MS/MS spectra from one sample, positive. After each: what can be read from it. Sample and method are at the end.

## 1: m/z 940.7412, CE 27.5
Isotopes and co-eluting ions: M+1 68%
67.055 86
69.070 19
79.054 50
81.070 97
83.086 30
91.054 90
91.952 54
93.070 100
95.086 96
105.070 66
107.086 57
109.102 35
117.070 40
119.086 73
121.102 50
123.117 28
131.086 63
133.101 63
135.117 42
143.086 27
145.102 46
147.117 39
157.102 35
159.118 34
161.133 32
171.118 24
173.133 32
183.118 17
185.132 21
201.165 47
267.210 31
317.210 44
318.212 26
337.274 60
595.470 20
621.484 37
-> Ion formula probably C61H98NO6+. RT 18.3 min.
Fragment ions: m/z 67.055 C5H7+; m/z 69.070 C5H9+; m/z 79.054 C6H7+; m/z 81.070 C6H9+; m/z 83.086 C6H11+; m/z 91.054 C7H7+; m/z 93.070 C7H9+; m/z 95.086 C7H11+; m/z 105.070 C8H9+; m/z 107.086 C8H11+; m/z 109.102 C8H13+; m/z 117.070 C9H9+; m/z 119.086 C9H11+; m/z 121.102 C9H13+; m/z 123.117 C9H15+; m/z 131.086 C10H11+; m/z 133.101 C10H13+; m/z 135.117 C10H15+; m/z 143.086 C11H11+; m/z 145.102 C11H13+; m/z 147.117 C11H15+; m/z 157.102 C12H13+; m/z 159.118 C12H15+; m/z 161.133 C12H17+; m/z 171.118 C13H15+; m/z 173.133 C13H17+; m/z 183.118 C14H15+; m/z 185.132 C14H17+; m/z 201.165 C15H21+; m/z 267.210 C20H27+; m/z 317.210 C20H29O3+; m/z 337.274 C21H37O3+; m/z 595.470 C39H63O4+

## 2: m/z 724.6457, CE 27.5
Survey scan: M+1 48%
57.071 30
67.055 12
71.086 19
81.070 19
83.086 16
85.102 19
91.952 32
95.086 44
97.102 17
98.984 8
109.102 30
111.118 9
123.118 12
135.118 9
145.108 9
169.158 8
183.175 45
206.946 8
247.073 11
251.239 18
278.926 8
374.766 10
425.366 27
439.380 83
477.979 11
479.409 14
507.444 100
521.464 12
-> [M+NH4]+ of TG 41:1, C44H82O6 (rule-based lipid annotation). Only the total of carbons and double bonds is known. RT 18.2 min.
Fragment ions: m/z 57.071 C4H9+; m/z 67.055 C5H7+; m/z 71.086 C5H11+; m/z 81.070 C6H9+; m/z 83.086 C6H11+; m/z 85.102 C6H13+; m/z 95.086 C7H11+; m/z 97.102 C7H13+; m/z 109.102 C8H13+; m/z 111.118 C8H15+; m/z 123.118 C9H15+; m/z 135.118 C10H15+; m/z 169.158 C11H21O+; m/z 183.175 C12H23O+; m/z 251.239 C17H31O+; m/z 425.366 C26H49O4+; m/z 439.380 C27H51O4+; m/z 479.409 C30H55O4+; m/z 507.444 C32H59O4+

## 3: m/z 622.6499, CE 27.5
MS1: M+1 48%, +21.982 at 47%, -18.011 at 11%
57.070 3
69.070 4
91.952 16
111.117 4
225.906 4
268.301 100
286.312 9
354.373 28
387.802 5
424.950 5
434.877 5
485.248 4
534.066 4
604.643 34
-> C41H84NO2+; most likely C41H83NO2 as [M+H]+. No structure assigned. Estimated probability 0.96. RT 18.3 min.
Candidates for C41H83NO2 [M+H]+, with the chance of each: CCCCCCCCCCCCCCCCCCCCCCC(=O)NC(C)C(O)CCCCCCCCCCCCCCC (in silico) (19%); none of these (81%)
Fragment ions: m/z 268.301 C18H38N+; m/z 286.312 C18H40NO+; m/z 354.373 C23H48NO+; m/z 604.643 C41H82NO+ (H2O lost)

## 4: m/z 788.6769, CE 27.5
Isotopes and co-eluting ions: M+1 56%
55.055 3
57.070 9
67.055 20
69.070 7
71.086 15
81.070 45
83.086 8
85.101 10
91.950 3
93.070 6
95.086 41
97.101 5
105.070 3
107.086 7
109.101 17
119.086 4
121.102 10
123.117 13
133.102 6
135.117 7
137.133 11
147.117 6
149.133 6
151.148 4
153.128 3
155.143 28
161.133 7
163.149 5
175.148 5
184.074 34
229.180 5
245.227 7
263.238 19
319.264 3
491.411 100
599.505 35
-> Lipid: TG 46:4 (C49H86O6, [M+NH4]+). Sum composition; the individual chains are not resolved. RT 18.1 min.
Fragment ions: m/z 57.070 C4H9+; m/z 67.055 C5H7+; m/z 69.070 C5H9+; m/z 71.086 C5H11+; m/z 81.070 C6H9+; m/z 83.086 C6H11+; m/z 85.101 C6H13+; m/z 93.070 C7H9+; m/z 95.086 C7H11+; m/z 97.101 C7H13+; m/z 107.086 C8H11+; m/z 109.101 C8H13+; m/z 121.102 C9H13+; m/z 123.117 C9H15+; m/z 133.102 C10H13+; m/z 135.117 C10H15+; m/z 137.133 C10H17+; m/z 147.117 C11H15+; m/z 149.133 C11H17+; m/z 155.143 C10H19O+; m/z 161.133 C12H17+; m/z 163.149 C12H19+; m/z 175.148 C13H19+; m/z 229.180 C13H25O3+; m/z 245.227 C18H29+; m/z 263.238 C18H31O+; m/z 491.411 C31H55O4+; m/z 599.505 C39H67O4+

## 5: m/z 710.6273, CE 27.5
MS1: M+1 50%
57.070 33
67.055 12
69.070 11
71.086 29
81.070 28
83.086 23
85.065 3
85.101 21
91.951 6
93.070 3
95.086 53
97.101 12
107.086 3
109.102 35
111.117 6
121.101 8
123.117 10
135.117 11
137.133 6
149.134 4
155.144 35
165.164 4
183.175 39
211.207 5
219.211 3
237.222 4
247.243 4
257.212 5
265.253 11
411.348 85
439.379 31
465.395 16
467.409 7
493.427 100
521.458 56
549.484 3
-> Lipid: TG 40:1 (C43H80O6, [M+NH4]+). Sum composition; the individual chains are not resolved. RT 17.7 min.
Fragment ions: m/z 57.070 C4H9+; m/z 67.055 C5H7+; m/z 69.070 C5H9+; m/z 71.086 C5H11+; m/z 81.070 C6H9+; m/z 83.086 C6H11+; m/z 85.101 C6H13+; m/z 95.086 C7H11+; m/z 97.101 C7H13+; m/z 109.102 C8H13+; m/z 111.117 C8H15+; m/z 121.101 C9H13+; m/z 123.117 C9H15+; m/z 135.117 C10H15+; m/z 137.133 C10H17+; m/z 149.134 C11H17+; m/z 155.144 C10H19O+; m/z 165.164 C12H21+; m/z 183.175 C12H23O+; m/z 211.207 C14H27O+; m/z 257.212 C15H29O3+; m/z 265.253 C18H33O+; m/z 411.348 C25H47O4+; m/z 439.379 C27H51O4+; m/z 465.395 C29H53O4+; m/z 467.409 C29H55O4+; m/z 493.427 C31H57O4+; m/z 521.458 C33H61O4+

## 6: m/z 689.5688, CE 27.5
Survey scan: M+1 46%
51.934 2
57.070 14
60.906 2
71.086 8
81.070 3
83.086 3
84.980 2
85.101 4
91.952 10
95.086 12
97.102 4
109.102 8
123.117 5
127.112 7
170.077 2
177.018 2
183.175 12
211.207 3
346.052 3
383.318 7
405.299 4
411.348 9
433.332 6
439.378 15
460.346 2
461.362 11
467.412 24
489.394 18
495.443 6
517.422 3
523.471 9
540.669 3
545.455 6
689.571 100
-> C41H78NaO6+; most likely C41H78O6 as [M+Na]+. No structure assigned. Likely class: Glycerolipids. Estimated probability 0.95. RT 17.9 min.
Fragment ions: m/z 57.070 C4H9+; m/z 71.086 C5H11+; m/z 81.070 C6H9+; m/z 83.086 C6H11+; m/z 85.101 C6H13+; m/z 95.086 C7H11+; m/z 97.102 C7H13+; m/z 109.102 C8H13+; m/z 123.117 C9H15+; m/z 127.112 C8H15O+; m/z 183.175 C12H23O+; m/z 211.207 C14H27O+; m/z 383.318 C23H43O4+; m/z 405.299 C23H42NaO4+; m/z 433.332 C25H46NaO4+; m/z 461.362 C27H50NaO4+; m/z 489.394 C29H54NaO4+; m/z 517.422 C31H58NaO4+; m/z 545.455 C33H62NaO4+; m/z 689.571 C41H78NaO6+ (precursor)

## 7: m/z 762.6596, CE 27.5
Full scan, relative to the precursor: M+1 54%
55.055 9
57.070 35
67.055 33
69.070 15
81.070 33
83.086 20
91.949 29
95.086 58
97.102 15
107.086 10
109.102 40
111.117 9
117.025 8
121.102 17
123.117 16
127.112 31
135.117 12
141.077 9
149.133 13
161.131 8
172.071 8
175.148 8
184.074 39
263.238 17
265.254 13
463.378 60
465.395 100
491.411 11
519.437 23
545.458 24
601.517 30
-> Level 3: TG 44:3 | C47H84O6 | [M+NH4]+. RT 17.9 min.
Fragment ions: m/z 55.055 C4H7+; m/z 57.070 C4H9+; m/z 67.055 C5H7+; m/z 69.070 C5H9+; m/z 81.070 C6H9+; m/z 83.086 C6H11+; m/z 95.086 C7H11+; m/z 97.102 C7H13+; m/z 107.086 C8H11+; m/z 109.102 C8H13+; m/z 111.117 C8H15+; m/z 121.102 C9H13+; m/z 123.117 C9H15+; m/z 127.112 C8H15O+; m/z 135.117 C10H15+; m/z 149.133 C11H17+; m/z 175.148 C13H19+; m/z 263.238 C18H31O+; m/z 265.254 C18H33O+; m/z 463.378 C29H51O4+; m/z 465.395 C29H53O4+; m/z 491.411 C31H55O4+; m/z 545.458 C35H61O4+; m/z 601.517 C39H69O4+

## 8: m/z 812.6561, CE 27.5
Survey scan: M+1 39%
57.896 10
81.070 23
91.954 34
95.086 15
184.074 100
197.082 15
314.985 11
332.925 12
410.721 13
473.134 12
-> Precursor ion composition C47H91NO7P+; no structure assigned. RT 18.1 min.
Fragment ions: m/z 81.070 C6H9+; m/z 95.086 C7H11+; m/z 184.074 C5H15NO4P+; m/z 197.082 C10H13O4+

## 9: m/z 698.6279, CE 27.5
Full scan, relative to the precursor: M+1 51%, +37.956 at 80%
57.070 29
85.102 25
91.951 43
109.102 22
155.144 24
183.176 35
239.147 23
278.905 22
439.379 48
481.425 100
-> Lipid: TG 39:0 (C42H80O6, [M+NH4]+). RT 18.0 min.
Fragment ions: m/z 57.070 C4H9+; m/z 85.102 C6H13+; m/z 109.102 C8H13+; m/z 155.144 C10H19O+; m/z 183.176 C12H23O+; m/z 439.379 C27H51O4+; m/z 481.425 C30H57O4+

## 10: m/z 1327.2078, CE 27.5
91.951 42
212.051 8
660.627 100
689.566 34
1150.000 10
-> Unassigned. RT 17.8 min.

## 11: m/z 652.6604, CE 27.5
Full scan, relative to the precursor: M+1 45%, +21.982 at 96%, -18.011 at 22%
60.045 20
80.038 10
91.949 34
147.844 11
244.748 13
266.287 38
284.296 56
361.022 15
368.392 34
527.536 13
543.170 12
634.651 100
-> C42H86NO3+; most likely C42H85NO3 as [M+H]+. No structure assigned. Likely class: Sphingolipids. Estimated probability 0.97. RT 18.5 min.
Fragment ions: m/z 60.045 C2H6NO+; m/z 266.287 C18H36N+; m/z 284.296 C18H38NO+; m/z 368.392 C24H50NO+; m/z 634.651 C42H84NO2+ (H2O lost)

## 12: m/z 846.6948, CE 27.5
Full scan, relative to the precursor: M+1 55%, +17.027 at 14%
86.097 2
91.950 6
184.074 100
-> [M+H]+ of PC 40:0, C48H96NO8P (rule-based lipid annotation). RT 18.0 min.
Fragment ions: m/z 184.074 C5H15NO4P+

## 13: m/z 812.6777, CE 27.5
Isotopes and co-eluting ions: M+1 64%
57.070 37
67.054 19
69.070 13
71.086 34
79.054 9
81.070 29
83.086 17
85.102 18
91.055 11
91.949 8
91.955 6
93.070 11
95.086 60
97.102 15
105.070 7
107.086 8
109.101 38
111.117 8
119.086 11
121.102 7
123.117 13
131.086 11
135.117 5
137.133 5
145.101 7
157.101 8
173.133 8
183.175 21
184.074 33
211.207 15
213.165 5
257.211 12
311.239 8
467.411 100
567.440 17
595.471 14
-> [M+NH4]+ of TG 48:6, C51H86O6 (rule-based lipid annotation). Sum composition; the individual chains are not resolved. RT 18.2 min.
Fragment ions: m/z 57.070 C4H9+; m/z 67.054 C5H7+; m/z 69.070 C5H9+; m/z 71.086 C5H11+; m/z 79.054 C6H7+; m/z 81.070 C6H9+; m/z 83.086 C6H11+; m/z 85.102 C6H13+; m/z 91.055 C7H7+; m/z 93.070 C7H9+; m/z 95.086 C7H11+; m/z 97.102 C7H13+; m/z 105.070 C8H9+; m/z 107.086 C8H11+; m/z 109.101 C8H13+; m/z 111.117 C8H15+; m/z 119.086 C9H11+; m/z 121.102 C9H13+; m/z 123.117 C9H15+; m/z 131.086 C10H11+; m/z 135.117 C10H15+; m/z 137.133 C10H17+; m/z 145.101 C11H13+; m/z 157.101 C12H13+; m/z 173.133 C13H17+; m/z 183.175 C12H23O+; m/z 211.207 C14H27O+; m/z 213.165 C16H21+; m/z 257.211 C15H29O3+; m/z 311.239 C22H31O+; m/z 467.411 C29H55O4+; m/z 567.440 C37H59O4+; m/z 595.471 C39H63O4+

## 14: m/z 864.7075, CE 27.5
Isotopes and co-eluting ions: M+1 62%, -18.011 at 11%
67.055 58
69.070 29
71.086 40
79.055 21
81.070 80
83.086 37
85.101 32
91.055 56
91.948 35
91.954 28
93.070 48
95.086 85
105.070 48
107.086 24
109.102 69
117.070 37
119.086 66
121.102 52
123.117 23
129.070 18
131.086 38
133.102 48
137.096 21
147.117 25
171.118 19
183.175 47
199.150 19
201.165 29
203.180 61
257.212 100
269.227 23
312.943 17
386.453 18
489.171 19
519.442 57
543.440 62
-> C55H94NO6+; most likely C55H90O6 as [M+NH4]+. No structure assigned. Estimated probability 0.99. RT 18.4 min.
Fragment ions: m/z 67.055 C5H7+; m/z 69.070 C5H9+; m/z 71.086 C5H11+; m/z 79.055 C6H7+; m/z 81.070 C6H9+; m/z 83.086 C6H11+; m/z 85.101 C6H13+; m/z 91.055 C7H7+; m/z 93.070 C7H9+; m/z 95.086 C7H11+; m/z 105.070 C8H9+; m/z 107.086 C8H11+; m/z 109.102 C8H13+; m/z 117.070 C9H9+; m/z 119.086 C9H11+; m/z 121.102 C9H13+; m/z 123.117 C9H15+; m/z 129.070 C10H9+; m/z 131.086 C10H11+; m/z 133.102 C10H13+; m/z 137.096 C9H13O+; m/z 147.117 C11H15+; m/z 171.118 C13H15+; m/z 183.175 C12H23O+; m/z 199.150 C15H19+; m/z 201.165 C15H21+; m/z 203.180 C15H23+; m/z 257.212 C15H29O3+; m/z 269.227 C20H29+; m/z 519.442 C33H59O4+; m/z 543.440 C35H59O4+

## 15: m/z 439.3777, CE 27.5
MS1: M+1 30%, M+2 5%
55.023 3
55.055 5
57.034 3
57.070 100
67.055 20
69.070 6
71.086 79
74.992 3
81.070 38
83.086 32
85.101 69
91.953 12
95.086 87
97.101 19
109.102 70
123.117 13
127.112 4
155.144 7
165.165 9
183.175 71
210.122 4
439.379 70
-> Ion formula C27H51O4+; adduct and structure open. May be an in-source fragment. Estimated probability 0.98. RT 17.9 min.
Fragment ions: m/z 55.055 C4H7+; m/z 57.070 C4H9+; m/z 67.055 C5H7+; m/z 69.070 C5H9+; m/z 71.086 C5H11+; m/z 81.070 C6H9+; m/z 83.086 C6H11+; m/z 85.101 C6H13+; m/z 95.086 C7H11+; m/z 97.101 C7H13+; m/z 109.102 C8H13+; m/z 123.117 C9H15+; m/z 127.112 C8H15O+; m/z 155.144 C10H19O+; m/z 165.165 C12H21+; m/z 183.175 C12H23O+; m/z 439.379 C27H51O4+ (precursor)

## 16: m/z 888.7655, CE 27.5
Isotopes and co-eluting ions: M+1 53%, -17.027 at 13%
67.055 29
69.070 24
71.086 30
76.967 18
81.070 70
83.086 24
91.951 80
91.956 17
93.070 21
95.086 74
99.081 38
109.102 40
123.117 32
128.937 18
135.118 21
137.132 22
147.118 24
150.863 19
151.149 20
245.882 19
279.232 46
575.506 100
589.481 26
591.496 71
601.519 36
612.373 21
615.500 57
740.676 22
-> Ion formula C55H102NO7+; adduct and structure open. Likely class: Glycerolipids. Estimated probability 0.98. RT 18.3 min.
Fragment ions: m/z 67.055 C5H7+; m/z 69.070 C5H9+; m/z 71.086 C5H11+; m/z 81.070 C6H9+; m/z 83.086 C6H11+; m/z 93.070 C7H9+; m/z 95.086 C7H11+; m/z 99.081 C6H11O+; m/z 109.102 C8H13+; m/z 123.117 C9H15+; m/z 135.118 C10H15+; m/z 137.132 C10H17+; m/z 147.118 C11H15+; m/z 151.149 C11H19+; m/z 279.232 C18H31O2+; m/z 575.506 C37H67O4+; m/z 589.481 C37H65O5+; m/z 591.496 C37H67O5+; m/z 601.519 C39H69O4+; m/z 615.500 C39H67O5+

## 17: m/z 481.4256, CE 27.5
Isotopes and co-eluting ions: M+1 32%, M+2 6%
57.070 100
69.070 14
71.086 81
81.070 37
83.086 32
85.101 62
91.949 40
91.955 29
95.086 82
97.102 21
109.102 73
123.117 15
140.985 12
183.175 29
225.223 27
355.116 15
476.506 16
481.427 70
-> Ion formula probably C30H57O4+. RT 18.2 min.
Fragment ions: m/z 57.070 C4H9+; m/z 69.070 C5H9+; m/z 71.086 C5H11+; m/z 81.070 C6H9+; m/z 83.086 C6H11+; m/z 85.101 C6H13+; m/z 95.086 C7H11+; m/z 97.102 C7H13+; m/z 109.102 C8H13+; m/z 123.117 C9H15+; m/z 183.175 C12H23O+; m/z 225.223 C15H29O+; m/z 481.427 C30H57O4+ (precursor)

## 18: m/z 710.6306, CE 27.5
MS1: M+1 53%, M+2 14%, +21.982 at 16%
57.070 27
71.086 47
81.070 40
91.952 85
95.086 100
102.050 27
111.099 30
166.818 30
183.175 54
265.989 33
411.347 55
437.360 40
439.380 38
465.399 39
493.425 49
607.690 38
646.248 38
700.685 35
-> Level 3: TG 40:1 | C43H80O6 | [M+NH4]+. RT 18.1 min.
Fragment ions: m/z 57.070 C4H9+; m/z 71.086 C5H11+; m/z 81.070 C6H9+; m/z 95.086 C7H11+; m/z 183.175 C12H23O+; m/z 411.347 C25H47O4+; m/z 439.380 C27H51O4+; m/z 465.399 C29H53O4+; m/z 493.425 C31H57O4+

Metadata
MS platform: Thermo Q Exactive Orbitrap
Sample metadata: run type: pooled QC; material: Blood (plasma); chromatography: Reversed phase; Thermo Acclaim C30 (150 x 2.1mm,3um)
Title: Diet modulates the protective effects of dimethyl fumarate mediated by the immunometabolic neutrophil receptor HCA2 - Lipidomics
